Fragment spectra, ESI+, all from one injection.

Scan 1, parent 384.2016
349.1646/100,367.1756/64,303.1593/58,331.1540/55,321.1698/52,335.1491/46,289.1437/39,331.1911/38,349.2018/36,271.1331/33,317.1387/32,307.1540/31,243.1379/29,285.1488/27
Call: Ion C19H30NO7+, likely [M+NH4]+ of C19H26O7; structure open. RT 6.9 min.
Annotated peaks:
  367.1756 C19H27O7+ (loss of NH3)
  349.1646 C19H25O6+ (loss of H2O + NH3)
  335.1491 C18H23O6+ (loss of CH7NO)
  331.1540 C19H23O5+ (loss of 2 H2O + NH3)
  321.1698 C18H25O5+ (loss of CH5NO2)
  317.1387 C18H21O5+ (loss of CH9NO2)
  307.1540 C17H23O5+ (loss of C2H7NO2)
  303.1593 C18H23O4+ (loss of CH7NO3)
  289.1437 C17H21O4+ (loss of C2H9NO3)
  285.1488 C18H21O3+ (loss of CH9NO4)
  271.1331 C17H19O3+
  243.1379 C16H19O2+

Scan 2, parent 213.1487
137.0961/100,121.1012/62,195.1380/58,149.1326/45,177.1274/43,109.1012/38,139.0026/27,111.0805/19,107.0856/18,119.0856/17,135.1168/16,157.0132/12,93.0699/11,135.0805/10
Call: Ion C12H21O3+, likely [M+H]+ of C12H20O3; structure open. RT 6.9 min.
Annotated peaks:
  195.1380 C12H19O2+ (loss of H2O)
  177.1274 C12H17O+ (loss of 2 H2O)
  149.1326 C11H17+ (loss of CH2O2 + H2O)
  137.0961 C9H13O+ (loss of C3H8O2)
  135.1168 C10H15+ (loss of C2H6O3)
  135.0805 C9H11O+ (loss of C3H10O2)
  121.1012 C9H13+ (loss of C3H8O3)
  119.0856 C9H11+ (loss of C3H10O3)
  111.0805 C7H11O+
  109.1012 C8H13+
  107.0856 C8H11+
  93.0699 C7H9+

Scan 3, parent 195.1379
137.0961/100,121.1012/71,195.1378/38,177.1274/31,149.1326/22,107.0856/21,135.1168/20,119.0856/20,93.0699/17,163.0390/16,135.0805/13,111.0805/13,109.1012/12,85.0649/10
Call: The ion is C12H19O2+. RT 6.9 min.
Annotated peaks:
  195.1378 C12H19O2+ precursor
  177.1274 C12H17O+ (loss of H2O)
  149.1326 C11H17+ (loss of CH2O2)
  137.0961 C9H13O+ (loss of C3H6O)
  135.1168 C10H15+ (loss of C2H4O2)
  135.0805 C9H11O+ (loss of C3H8O)
  121.1012 C9H13+ (loss of C3H6O2)
  119.0856 C9H11+ (loss of C3H8O2)
  111.0805 C7H11O+ (loss of C5H8O)
  109.1012 C8H13+ (loss of C4H6O2)
  107.0856 C8H11+ (loss of C4H8O2)
  93.0699 C7H9+
  85.0649 C5H9O+

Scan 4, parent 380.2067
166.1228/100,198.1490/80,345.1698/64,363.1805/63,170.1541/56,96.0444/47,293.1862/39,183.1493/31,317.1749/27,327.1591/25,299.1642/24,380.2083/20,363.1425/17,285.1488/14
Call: The ion is C20H30NO6+. RT 7.0 min.
Annotated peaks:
  380.2083 C20H30NO6+ precursor
  363.1805 C20H27O6+ (loss of NH3)
  345.1698 C20H25O5+ (loss of H2O + NH3)
  327.1591 C20H23O4+ (loss of 2 H2O + NH3)
  317.1749 C19H25O4+ (loss of CH5NO2)
  299.1642 C19H23O3+ (loss of CH7NO3)
  285.1488 C18H21O3+ (loss of C2H9NO3)
  198.1490 C11H20NO2+
  170.1541 C10H20NO+
  166.1228 C10H16NO+

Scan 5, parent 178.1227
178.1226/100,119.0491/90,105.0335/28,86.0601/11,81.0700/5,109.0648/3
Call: Ion C11H16NO+, likely [M+H]+ of C11H15NO; structure open. Class: Benzene and substituted derivatives. RT 7.0 min.
Annotated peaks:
  178.1226 C11H16NO+ precursor
  119.0491 C8H7O+ (loss of C3H9N)
  105.0335 C7H5O+ (loss of C4H11N)
  86.0601 C4H8NO+ (loss of C7H8)
  81.0700 C6H9+ (loss of C5H7NO)

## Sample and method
Source given for the study: environmental samples
MS platform: Q Exactive
Study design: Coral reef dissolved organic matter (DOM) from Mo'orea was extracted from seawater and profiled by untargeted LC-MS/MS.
Setting: coral reef, Mo'orea
Material: seawater DOM (PPL extract)
Method: Q Exactive LC-MS/MS, PPL extract
Study: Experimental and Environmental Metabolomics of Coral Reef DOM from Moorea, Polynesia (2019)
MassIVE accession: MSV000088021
